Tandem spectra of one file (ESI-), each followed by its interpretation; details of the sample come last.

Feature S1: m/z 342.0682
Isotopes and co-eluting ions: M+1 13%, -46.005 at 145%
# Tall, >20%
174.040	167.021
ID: The ion is best explained as C11H12N5O8-. Observed at 58 s. CE 30.
Annotated peaks: 167.021 C5H3N4O3- | 174.040 C6H8NO5-

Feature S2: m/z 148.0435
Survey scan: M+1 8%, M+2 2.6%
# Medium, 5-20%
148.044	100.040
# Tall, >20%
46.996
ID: C5H11NO2S, seen as [M-H]-; assigned to Methionine, CSCCC(N)C(=O)O. Class: Carboxylic acids and derivatives. Estimated probability 0.90. Observed at 58 s. CE 30.
Annotated peaks: 46.996 CH3S- | 100.040 C4H6NO2- | 148.044 precursor
Chance of each structure for C5H11NO2S [M-H]-: Methionine, CSCCC(N)C(=O)O: 0.90 | not listed: 0.10

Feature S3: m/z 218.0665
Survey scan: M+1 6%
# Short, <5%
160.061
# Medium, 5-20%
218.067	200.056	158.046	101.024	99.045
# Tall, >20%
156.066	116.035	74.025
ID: C8H12NO6-; most likely C8H13NO6 as [M-H]-. No structure assigned. Class: Carboxylic acids and derivatives. Estimated probability 1.00. Observed at 58 s. CE 30.
Annotated peaks: 74.025 C2H4NO2- | 99.045 C5H7O2- | 101.024 C4H5O3- | 116.035 C4H6NO3- | 156.066 C7H10NO3- | 158.046 C6H8NO4- | 200.056 C8H10NO5- | 218.067 precursor
Chance of each structure for C8H13NO6 [M-H]-: CC(O)(CC(=O)O)CC(=O)NCC(=O)O: 0.28 | not listed: 0.72

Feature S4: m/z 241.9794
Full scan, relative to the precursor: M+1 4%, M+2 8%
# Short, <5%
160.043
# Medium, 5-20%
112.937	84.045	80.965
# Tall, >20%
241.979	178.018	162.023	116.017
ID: C5H8NO6S2-; most likely C5H9NO6S2 as [M-H]-. No structure assigned. Estimated probability 1.00. Observed at 59 s. CE 30.
Annotated peaks: 80.965 HO3S- | 84.045 C4H6NO- | 112.937 HO3S2- | 116.017 C4H6NOS- | 162.023 C5H8NO3S- | 178.018 C5H8NO4S- | 241.979 precursor
Chance of each structure for C5H9NO6S2 [M-H]-: CC(=O)NC(CSS(=O)(=O)O)C(=O)O (in silico): 0.22 | not listed: 0.78

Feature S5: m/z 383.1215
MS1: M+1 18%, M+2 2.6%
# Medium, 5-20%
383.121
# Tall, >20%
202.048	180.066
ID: Composition C18H20N2NaO6-; not identified further. Another ion of the same compound would help confirm this. Estimated probability 0.97. Observed at 59 s. CE 30.
Annotated peaks: 180.066 C9H10NO3- | 202.048 C9H9NNaO3- | 383.121 precursor

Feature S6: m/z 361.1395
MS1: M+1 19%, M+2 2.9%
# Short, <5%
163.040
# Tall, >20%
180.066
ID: Composition C18H21N2O6-; not identified further. Class: Carboxylic acids and derivatives. Estimated probability 0.99. Observed at 59 s. CE 30.
Annotated peaks: 163.040 C9H7O3- | 180.066 C9H10NO3-

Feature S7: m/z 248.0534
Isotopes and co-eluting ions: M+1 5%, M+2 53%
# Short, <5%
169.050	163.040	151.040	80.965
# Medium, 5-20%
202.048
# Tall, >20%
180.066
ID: Composition C10H11NNaO5-; not identified further. Class: Carboxylic acids and derivatives. Another ion of the same compound would help confirm this. Estimated probability 0.97. Observed at 60 s. CE 30.
Annotated peaks: 180.066 C9H10NO3- | 202.048 C9H9NNaO3-

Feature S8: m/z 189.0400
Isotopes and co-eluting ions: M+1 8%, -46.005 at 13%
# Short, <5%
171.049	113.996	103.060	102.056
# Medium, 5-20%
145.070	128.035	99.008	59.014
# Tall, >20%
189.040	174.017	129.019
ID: Composition C7H9O6-; not identified further. Estimated probability 1.00. Observed at 60 s. CE 30.
Annotated peaks: 59.014 C2H3O2- | 99.008 C4H3O3- | 129.019 C5H5O4- | 174.017 C6H6O6-• | 189.040 precursor

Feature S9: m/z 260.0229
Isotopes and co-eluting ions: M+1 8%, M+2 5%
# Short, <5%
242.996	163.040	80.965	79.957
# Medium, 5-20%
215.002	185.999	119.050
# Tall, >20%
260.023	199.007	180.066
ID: Composition C9H10NO6S-; not identified further. Estimated probability 1.00. Observed at 61 s. CE 30.
Annotated peaks: 119.050 C8H7O- | 180.066 C9H10NO3- | 185.999 C7H6O4S-• | 199.007 C8H7O4S- | 215.002 C8H7O5S- | 242.996 C9H7O6S- | 260.023 precursor

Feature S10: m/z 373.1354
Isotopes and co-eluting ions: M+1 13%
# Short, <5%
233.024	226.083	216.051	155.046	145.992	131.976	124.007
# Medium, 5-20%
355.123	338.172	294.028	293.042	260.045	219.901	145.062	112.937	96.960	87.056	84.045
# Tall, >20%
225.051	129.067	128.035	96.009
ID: C14H21N4O8-; most likely C14H22N4O8 as [M-H]-. No structure assigned. Estimated probability 0.97. Observed at 61 s. CE 30.
Annotated peaks: 84.045 C4H6NO- | 87.056 C3H7N2O- | 96.009 C4H2NO2- | 128.035 C5H6NO3- | 129.067 C5H9N2O2- | 145.062 C5H9N2O3- | 155.046 C6H7N2O3- | 216.051 C8H10NO6- | 225.051 C9H9N2O5- | 226.083 C9H12N3O4-
Chance of each structure for C14H22N4O8 [M-H]-: CC(=O)NC(C)C(=O)NC(CC(=O)O)C(=O)NC(CCC(N)=O)C(=O)O (in silico): 0.16 | NC(=O)CCC(NC(=O)C(CC(=O)O)NC(=O)C1CC(O)CN1)C(=O)O (in silico): 0.04 | not listed: 0.80

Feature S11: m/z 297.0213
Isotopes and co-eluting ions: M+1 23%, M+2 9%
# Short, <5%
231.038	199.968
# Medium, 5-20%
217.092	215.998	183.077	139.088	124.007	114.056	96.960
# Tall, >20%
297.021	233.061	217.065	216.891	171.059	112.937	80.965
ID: C8H13N2O6S2-; most likely C8H14N2O6S2 as [M-H]-. No structure assigned. Class: Carboxylic acids and derivatives. Estimated probability 0.98. Observed at 61 s. CE 30.
Annotated peaks: 80.965 HO3S- | 96.960 HO4S- | 112.937 HO3S2- | 114.056 C5H8NO2- | 124.007 C2H6NO3S- | 139.088 C7H11N2O- | 171.059 C7H11N2OS- | 183.077 C8H11N2O3- | 215.998 C7H6NO5S- | 217.065 C8H13N2O3S- | 297.021 precursor
Chance of each structure for C8H14N2O6S2 [M-H]-: NC(CSS(=O)(=O)O)C(=O)N1CCCC1C(=O)O (in silico): 0.22 | not listed: 0.78

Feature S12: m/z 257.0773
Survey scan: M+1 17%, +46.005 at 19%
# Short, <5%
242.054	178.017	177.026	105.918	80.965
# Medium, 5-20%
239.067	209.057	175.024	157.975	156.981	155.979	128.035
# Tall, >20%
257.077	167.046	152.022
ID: C10H13N2O6-; most likely C10H14N2O6 as [M-H]-. No structure assigned. Estimated probability 0.94. Observed at 62 s. CE 30.
Annotated peaks: 128.035 C5H6NO3- | 152.022 C6H4N2O3-• | 167.046 C7H7N2O3- | 175.024 C6H7O6- | 209.057 C9H9N2O4- | 239.067 C10H11N2O5- | 257.077 precursor

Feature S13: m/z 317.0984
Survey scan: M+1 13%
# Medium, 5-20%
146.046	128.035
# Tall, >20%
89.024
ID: Ion formula probably C12H17N2O8-. Estimated probability 0.73. Observed at 63 s. CE 30.
Annotated peaks: 89.024 C3H5O3- | 128.035 C5H6NO3- | 146.046 C5H8NO4-

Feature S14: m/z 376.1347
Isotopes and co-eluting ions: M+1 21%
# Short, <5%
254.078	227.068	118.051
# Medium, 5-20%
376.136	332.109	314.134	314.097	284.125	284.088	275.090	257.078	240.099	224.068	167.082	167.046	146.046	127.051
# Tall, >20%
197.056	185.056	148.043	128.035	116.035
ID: C14H22N3O9-; most likely C14H23N3O9 as [M-H]-. No structure assigned. Class: Polypeptides. Estimated probability 0.98. Observed at 63 s. CE 30.
Annotated peaks: 116.035 C4H6NO3- | 127.051 C5H7N2O2- | 128.035 C5H6NO3- | 146.046 C5H8NO4- | 167.046 C7H7N2O3- | 167.082 C8H11N2O2- | 185.056 C7H9N2O4- | 197.056 C8H9N2O4- | 224.068 C9H10N3O4- | 240.099 C10H14N3O4- | 254.078 C10H12N3O5- | 257.078 C10H13N2O6- | 275.090 C13H13N3O4-• | 284.088 C11H14N3O6- | 284.125 C12H18N3O5- | 314.134 C13H20N3O6- | 332.109 C12H18N3O8- | 376.136 precursor

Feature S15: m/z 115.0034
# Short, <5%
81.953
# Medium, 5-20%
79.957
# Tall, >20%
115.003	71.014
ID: Composition C4H3O4-; not identified further. May be an in-source fragment. Estimated probability 1.00. Observed at 63 s. CE 30.
Annotated peaks: 71.014 C3H3O2- | 115.003 precursor

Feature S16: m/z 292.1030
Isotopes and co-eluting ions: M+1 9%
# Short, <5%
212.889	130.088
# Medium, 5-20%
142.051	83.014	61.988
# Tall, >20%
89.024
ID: C11H18NO8-; most likely C11H19NO8 as [M-H]-. No structure assigned. Class: Organooxygen compounds. Estimated probability 0.97. Observed at 64 s. CE 30.
Annotated peaks: 83.014 C4H3O2- | 89.024 C3H5O3- | 142.051 C6H8NO3-
Chance of each structure for C11H19NO8 [M-H]-: N-Acetylmuramic acid, CC(=O)NC(C=O)C(OC(C)C(=O)O)C(O)C(O)CO: 0.75 | CC(=O)OC1OC(CO)C(O)C(OC(C)C(=O)O)C1N: 0.03 | not listed: 0.22

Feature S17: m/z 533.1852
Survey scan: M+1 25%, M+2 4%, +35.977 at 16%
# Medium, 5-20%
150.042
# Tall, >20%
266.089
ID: Composition C20H25N10O8-; not identified further. Estimated probability 0.98. Observed at 64 s. CE 30.
Annotated peaks: 150.042 C5H4N5O- | 266.089 C10H12N5O4-

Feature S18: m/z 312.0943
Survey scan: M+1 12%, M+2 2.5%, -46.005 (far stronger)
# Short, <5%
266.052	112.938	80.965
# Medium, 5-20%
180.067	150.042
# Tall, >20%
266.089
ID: Composition C11H14N5O6-; not identified further. Estimated probability 0.99. Observed at 65 s. CE 30.
Annotated peaks: 150.042 C5H4N5O- | 180.067 C9H10NO3- | 266.052 C9H8N5O5- | 266.089 C10H12N5O4-

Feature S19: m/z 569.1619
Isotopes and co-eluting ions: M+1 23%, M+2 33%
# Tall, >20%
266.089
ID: Composition C20H26ClN10O8-; not identified further. Another ion of the same compound would help confirm this. Estimated probability 0.96. Observed at 65 s. CE 30.

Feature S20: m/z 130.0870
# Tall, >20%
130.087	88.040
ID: Composition C6H12NO2-; not identified further. May be an in-source fragment. Estimated probability 0.99. Observed at 65 s. CE 30.
Annotated peaks: 88.040 C3H6NO2- | 130.087 precursor

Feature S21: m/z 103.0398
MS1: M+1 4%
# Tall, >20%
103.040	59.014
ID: Composition C4H7O3-; not identified further. Estimated probability 1.00. Observed at 66 s. CE 30.
Annotated peaks: 59.014 C2H3O2- | 103.040 precursor

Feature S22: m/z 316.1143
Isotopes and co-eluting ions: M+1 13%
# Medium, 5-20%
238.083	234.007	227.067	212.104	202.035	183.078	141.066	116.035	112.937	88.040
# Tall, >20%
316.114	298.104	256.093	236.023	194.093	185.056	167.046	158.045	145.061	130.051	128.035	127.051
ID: Composition C12H18N3O7-; not identified further. Class: Carboxylic acids and derivatives. Estimated probability 1.00. Observed at 66 s. CE 30.
Annotated peaks: 88.040 C3H6NO2- | 116.035 C4H6NO3- | 127.051 C5H7N2O2- | 128.035 C5H6NO3- | 130.051 C5H8NO3- | 141.066 C6H9N2O2- | 145.061 C5H9N2O3- | 158.045 C6H8NO4- | 167.046 C7H7N2O3- | 183.078 C8H11N2O3- | 185.056 C7H9N2O4- | 194.093 C9H12N3O2- | 202.035 C7H8NO6- | 212.104 C9H14N3O3- | 227.067 C9H11N2O5- | 238.083 C10H12N3O4- | 256.093 C10H14N3O5- | 298.104 C12H16N3O6- | 316.114 precursor

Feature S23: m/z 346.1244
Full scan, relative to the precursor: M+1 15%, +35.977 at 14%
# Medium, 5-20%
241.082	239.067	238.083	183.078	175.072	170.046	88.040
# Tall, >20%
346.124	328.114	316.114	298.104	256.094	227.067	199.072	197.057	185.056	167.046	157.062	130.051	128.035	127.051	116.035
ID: C13H20N3O8-; most likely C13H21N3O8 as [M-H]-. No structure assigned. Estimated probability 0.97. Observed at 66 s. CE 30.
Annotated peaks: 88.040 C3H6NO2- | 116.035 C4H6NO3- | 127.051 C5H7N2O2- | 128.035 C5H6NO3- | 130.051 C5H8NO3- | 157.062 C6H9N2O3- | 167.046 C7H7N2O3- | 170.046 C7H8NO4- | 175.072 C6H11N2O4- | 183.078 C8H11N2O3- | 185.056 C7H9N2O4- | 197.057 C8H9N2O4- | 199.072 C8H11N2O4- | 227.067 C9H11N2O5- | 238.083 C10H12N3O4- | 239.067 C10H11N2O5- | 241.082 C10H13N2O5- | 256.094 C10H14N3O5- | 298.104 C12H16N3O6- | 316.114 C12H18N3O7- | 328.114 C13H18N3O7- | 346.124 precursor
Chance of each structure for C13H21N3O8 [M-H]-: CC(=O)NC(CCC(=O)O)C(=O)NC(CO)C(=O)NC(C)C(=O)O (in silico): 0.18 | not listed: 0.82

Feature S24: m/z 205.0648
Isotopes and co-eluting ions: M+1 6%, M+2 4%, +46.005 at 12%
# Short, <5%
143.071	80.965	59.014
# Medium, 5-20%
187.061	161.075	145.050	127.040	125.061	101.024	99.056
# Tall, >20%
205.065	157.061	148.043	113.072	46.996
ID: Composition C7H13N2O3S-; not identified further. Class: Carboxylic acids and derivatives. Estimated probability 1.00. Observed at 67 s. CE 30.
Annotated peaks: 46.996 CH3S- | 59.014 C2H3O2- | 99.056 C4H7N2O- | 101.024 C4H5O3- | 113.072 C5H9N2O- | 125.061 C7H9O2- | 127.040 C6H7O3- | 143.071 C7H11O3- | 148.043 C5H10NO2S- | 157.061 C6H9N2O3- | 161.075 C6H13N2OS- | 205.065 precursor

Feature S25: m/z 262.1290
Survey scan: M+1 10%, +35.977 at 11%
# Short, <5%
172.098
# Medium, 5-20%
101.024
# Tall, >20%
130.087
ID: C11H20NO6-; most likely C11H21NO6 as [M-H]-. No structure assigned. Estimated probability 0.99. Observed at 67 s. CE 30.
Annotated peaks: 101.024 C4H5O3- | 130.087 C6H12NO2- | 172.098 C8H14NO3-
Chance of each structure for C11H21NO6 [M-H]-: CC(C)CC(NCC(=O)C(O)C(O)CO)C(=O)O: 0.17 | CCC(C)C(NCC(=O)C(O)C(O)CO)C(=O)O: 0.05 | not listed: 0.78

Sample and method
Sample origin: Mus musculus
Instrument: Thermo Orbitrap Exploris 120
Preparation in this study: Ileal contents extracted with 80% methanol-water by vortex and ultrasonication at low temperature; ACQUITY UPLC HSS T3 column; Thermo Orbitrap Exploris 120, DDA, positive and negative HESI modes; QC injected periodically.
Run details: strain: C57BL/6J; material: ileal contents; extract: 80% methanol-water; dose: 0 mg/kg; time: 8 weeks; treatment: saline control (gavage)
Study: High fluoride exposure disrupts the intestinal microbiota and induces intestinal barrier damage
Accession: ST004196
